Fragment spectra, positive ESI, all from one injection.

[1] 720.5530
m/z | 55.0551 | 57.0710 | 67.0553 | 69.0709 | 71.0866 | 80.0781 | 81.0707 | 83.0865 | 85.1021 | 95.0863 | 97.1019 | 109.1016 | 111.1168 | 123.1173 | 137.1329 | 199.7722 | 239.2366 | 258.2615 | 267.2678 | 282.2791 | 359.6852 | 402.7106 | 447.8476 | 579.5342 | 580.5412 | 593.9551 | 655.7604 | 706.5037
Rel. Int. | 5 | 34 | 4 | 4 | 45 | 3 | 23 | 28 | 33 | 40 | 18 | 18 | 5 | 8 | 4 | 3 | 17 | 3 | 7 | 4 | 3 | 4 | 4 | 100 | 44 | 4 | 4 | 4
ann | C4H7+ | C4H9+ | C5H7+ | C5H9+ | C5H11+ | - | C6H9+ | C6H11+ | C6H13+ | C7H11+ | C7H13+ | C8H13+ | C8H15+ | C9H15+ | C10H17+ | - | C16H31O+ | - | C18H35O+ | C18H36NO+ | - | - | - | C37H71O4+ | - | - | - | -
Result: PE 34:0, C39H78NO8P, [M+H]+; phosphatidylethanolamine by its class-specific fragments. Only the total of carbons and double bonds is known. Retention 605 s.

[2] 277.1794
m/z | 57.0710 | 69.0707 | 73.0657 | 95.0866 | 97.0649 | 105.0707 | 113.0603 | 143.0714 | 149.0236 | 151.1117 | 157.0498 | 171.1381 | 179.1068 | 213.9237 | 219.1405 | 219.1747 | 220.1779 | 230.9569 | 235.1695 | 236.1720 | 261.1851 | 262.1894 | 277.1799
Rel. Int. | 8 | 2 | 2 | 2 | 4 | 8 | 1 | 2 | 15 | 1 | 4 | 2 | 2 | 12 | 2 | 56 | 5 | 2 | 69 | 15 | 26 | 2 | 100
ann | C4H9+ | - | - | - | C6H9O+ | C8H9+ | - | - | C8H5O3+ | - | - | - | - | - | - | C15H23O+ (C2H2O2 lost) | - | - | C15H23O2+ (C2H2O lost) | - | - | - | C17H25O3+ precursor
Result: The ion is C17H25O3+. Estimated probability 0.90. Retention 607 s.

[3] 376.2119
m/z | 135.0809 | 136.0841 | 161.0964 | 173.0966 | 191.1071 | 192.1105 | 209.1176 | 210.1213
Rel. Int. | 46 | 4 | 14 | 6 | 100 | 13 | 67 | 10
ann | C9H11O+ | - | C11H13O+ | C12H13O+ | C12H15O2+ | - | C12H17O3+ | -
Result: Putatively Bisphenol A (2,3-dihydroxypropyl) glycidyl ether (C21H26O5, [M+NH4]+): CC(C)(c1ccc(OCC(O)CO)cc1)c1ccc(OCC2CO2)cc1. Retention 541 s.

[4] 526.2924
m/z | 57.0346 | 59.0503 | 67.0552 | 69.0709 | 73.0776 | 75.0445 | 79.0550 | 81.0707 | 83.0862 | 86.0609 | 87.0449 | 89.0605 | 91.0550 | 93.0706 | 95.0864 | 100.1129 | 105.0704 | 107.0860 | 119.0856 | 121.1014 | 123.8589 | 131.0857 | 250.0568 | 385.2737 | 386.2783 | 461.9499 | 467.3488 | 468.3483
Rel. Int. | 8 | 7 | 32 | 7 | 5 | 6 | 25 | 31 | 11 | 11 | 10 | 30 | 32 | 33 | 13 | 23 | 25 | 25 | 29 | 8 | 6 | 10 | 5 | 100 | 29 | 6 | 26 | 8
ann | C3H5O+ | C3H7O+ | C5H7+ | C5H9+ | - | C3H7O2+ | C6H7+ | C6H9+ | C6H11+ | C4H8NO+ | C4H7O2+ | - | C7H7+ | C7H9+ | C7H11+ | C6H14N+ | C8H9+ | C8H11+ | C9H11+ | C9H13+ | - | C10H11+ | - | - | - | - | - | -
Result: LPE 22:6, C27H44NO7P, [M+H]+; lysophosphatidylethanolamine by its class-specific fragments. Double-bond position and branching are not determined. Retention 621 s.

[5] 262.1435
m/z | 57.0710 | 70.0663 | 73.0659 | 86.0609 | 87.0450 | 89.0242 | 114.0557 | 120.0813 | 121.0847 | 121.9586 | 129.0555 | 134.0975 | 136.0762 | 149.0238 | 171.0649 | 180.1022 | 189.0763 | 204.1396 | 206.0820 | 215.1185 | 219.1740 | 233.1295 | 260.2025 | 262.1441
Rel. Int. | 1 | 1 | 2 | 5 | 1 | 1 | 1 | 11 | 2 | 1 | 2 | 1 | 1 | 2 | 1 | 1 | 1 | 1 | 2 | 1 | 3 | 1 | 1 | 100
ann | C4H9+ | C4H8N+ | C4H9O+ | C4H8NO+ | C4H7O2+ | C3H5O3+ | C5H8NO2+ | C8H10N+ | - | - | C6H9O3+ | C9H12N+ | C8H10NO+ | C8H5O3+ | - | C10H14NO2+ (C5H6O lost) | - | C13H18NO+ (C2H2O2 lost) | C11H12NO3+ (C4H8 lost) | - | - | - | - | C15H20NO3+ precursor
Result: The ion is C15H20NO3+. Estimated probability 0.94. Retention 596 s.

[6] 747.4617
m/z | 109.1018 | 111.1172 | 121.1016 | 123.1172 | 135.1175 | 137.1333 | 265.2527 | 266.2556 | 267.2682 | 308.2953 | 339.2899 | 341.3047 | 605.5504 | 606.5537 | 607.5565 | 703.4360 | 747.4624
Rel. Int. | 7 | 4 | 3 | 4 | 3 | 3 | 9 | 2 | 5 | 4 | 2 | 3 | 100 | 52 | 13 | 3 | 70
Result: Unknown. Retention 601 s.

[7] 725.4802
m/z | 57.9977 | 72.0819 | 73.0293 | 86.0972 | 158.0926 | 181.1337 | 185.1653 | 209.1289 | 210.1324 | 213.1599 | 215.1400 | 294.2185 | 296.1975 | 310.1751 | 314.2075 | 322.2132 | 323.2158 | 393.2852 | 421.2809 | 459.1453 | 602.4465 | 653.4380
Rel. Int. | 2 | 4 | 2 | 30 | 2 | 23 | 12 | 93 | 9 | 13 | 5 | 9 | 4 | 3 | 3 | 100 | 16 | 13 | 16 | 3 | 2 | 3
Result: Not annotated. Retention 594 s.

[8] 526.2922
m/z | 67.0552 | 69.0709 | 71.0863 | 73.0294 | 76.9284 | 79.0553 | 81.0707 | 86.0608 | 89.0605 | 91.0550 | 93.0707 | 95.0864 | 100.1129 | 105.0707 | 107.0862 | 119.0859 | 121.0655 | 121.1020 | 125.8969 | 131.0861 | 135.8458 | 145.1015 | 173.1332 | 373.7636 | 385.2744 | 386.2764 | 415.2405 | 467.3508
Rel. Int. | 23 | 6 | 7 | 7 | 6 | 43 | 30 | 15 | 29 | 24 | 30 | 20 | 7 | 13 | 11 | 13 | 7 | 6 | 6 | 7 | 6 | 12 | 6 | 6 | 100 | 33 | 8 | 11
ann | C5H7+ | C5H9+ | C5H11+ | C3H5O2+ | - | C6H7+ | C6H9+ | C4H8NO+ | - | C7H7+ | C7H9+ | C7H11+ | C6H14N+ | C8H9+ | C8H11+ | C9H11+ | C8H9O+ | C9H13+ | - | C10H11+ | - | C11H13+ | C13H17+ | - | C25H37O3+ | - | C25H36O3P+ | -
Result: Fragments are those of a lysophosphatidylethanolamine. Mass fits LPE 22:6, C27H44NO7P, as [M+H]+. Retention 597 s.

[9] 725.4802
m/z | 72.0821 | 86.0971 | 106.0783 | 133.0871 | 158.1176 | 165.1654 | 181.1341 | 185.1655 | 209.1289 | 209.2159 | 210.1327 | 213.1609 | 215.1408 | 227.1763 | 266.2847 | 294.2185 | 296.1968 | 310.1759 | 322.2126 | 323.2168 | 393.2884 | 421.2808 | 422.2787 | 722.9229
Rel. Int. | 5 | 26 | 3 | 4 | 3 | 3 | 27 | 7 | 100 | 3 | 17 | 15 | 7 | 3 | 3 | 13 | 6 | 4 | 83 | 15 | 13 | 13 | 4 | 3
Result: No confident match or formula. Retention 615 s.

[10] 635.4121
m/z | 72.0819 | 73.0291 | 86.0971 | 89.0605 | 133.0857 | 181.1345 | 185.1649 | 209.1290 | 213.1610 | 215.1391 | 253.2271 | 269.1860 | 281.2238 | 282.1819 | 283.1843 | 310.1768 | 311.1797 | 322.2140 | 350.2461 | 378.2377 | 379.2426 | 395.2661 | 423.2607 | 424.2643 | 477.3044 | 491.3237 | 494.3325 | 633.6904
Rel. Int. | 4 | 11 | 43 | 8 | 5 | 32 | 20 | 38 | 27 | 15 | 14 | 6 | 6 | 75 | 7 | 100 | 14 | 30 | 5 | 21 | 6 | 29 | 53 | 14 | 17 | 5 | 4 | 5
ann | C4H10N+ | C3H5O2+ | C5H12N+ | - | - | C10H17N2O+ | C10H21N2O+ | C11H17N2O2+ | C11H21N2O2+ | C10H19N2O3+ | - | C14H25N2O3+ | C16H29N2O2+ | C14H24N3O3+ | - | C15H24N3O4+ | - | C17H28N3O3+ | C19H32N3O3+ | - | - | C20H35N4O4+ | C21H35N4O5+ | - | C20H41N6O7+ | C26H43N4O5+ | - | -
Result: Likely formula C32H54N6O7 ([M+H]+, ion C32H55N6O7+). Class: Carboxylic acids and derivatives. Estimated probability 0.92. Retention 613 s.

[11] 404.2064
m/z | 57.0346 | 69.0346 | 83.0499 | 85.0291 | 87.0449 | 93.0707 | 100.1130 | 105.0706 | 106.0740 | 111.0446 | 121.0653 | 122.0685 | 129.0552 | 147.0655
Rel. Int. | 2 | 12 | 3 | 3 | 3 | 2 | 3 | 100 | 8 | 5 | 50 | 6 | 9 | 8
ann | - | C4H5O+ | - | - | - | - | - | C8H9+ | - | C6H7O2+ | C8H9O+ | - | C6H9O3+ | C6H11O4+
Result: Likely formula C22H26O6 ([M+NH4]+, ion C22H30NO6+). Estimated probability 0.98. Retention 580 s.
Structure candidates for C22H26O6 [M+NH4]+, most likely first: 47% Cc1ccc(C2OC3COC(c4ccc(C)cc4)OC3C(C(O)CO)O2)cc1; 9% Cc1ccc(C2OCC(C(O)C(O)C3COC(c4ccc(C)cc4)O3)O2)cc1; 4% Cc1ccccc1C1OC2COC(c3ccccc3C)OC2C(C(O)CO)O1; 3% Cc1ccc(C2OCC(C3OC(c4ccc(C)cc4)OC3C(O)CO)O2)cc1; 37% not listed

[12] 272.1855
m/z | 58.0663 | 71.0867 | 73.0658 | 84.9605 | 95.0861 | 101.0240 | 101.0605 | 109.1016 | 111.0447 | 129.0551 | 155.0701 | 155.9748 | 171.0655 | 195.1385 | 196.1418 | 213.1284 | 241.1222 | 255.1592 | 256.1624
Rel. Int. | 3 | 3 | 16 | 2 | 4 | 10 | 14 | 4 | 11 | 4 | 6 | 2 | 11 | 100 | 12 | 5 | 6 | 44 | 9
ann | - | - | C4H9O+ | - | - | C4H5O3+ | C5H9O2+ | - | C6H7O2+ | C6H9O3+ | C8H11O3+ | - | C8H11O4+ | C12H19O2+ (C2H7NO2 lost) | - | - | - | C14H23O4+ (NH3 lost) | -
Result: The ion is C14H26NO4+. Estimated probability 0.96. Retention 563 s.

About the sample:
Acquired on: Q Exactive
Run type: blank
Dataset: Fusarium
Keywords: Co-Culture 10% ICI 100% ICI
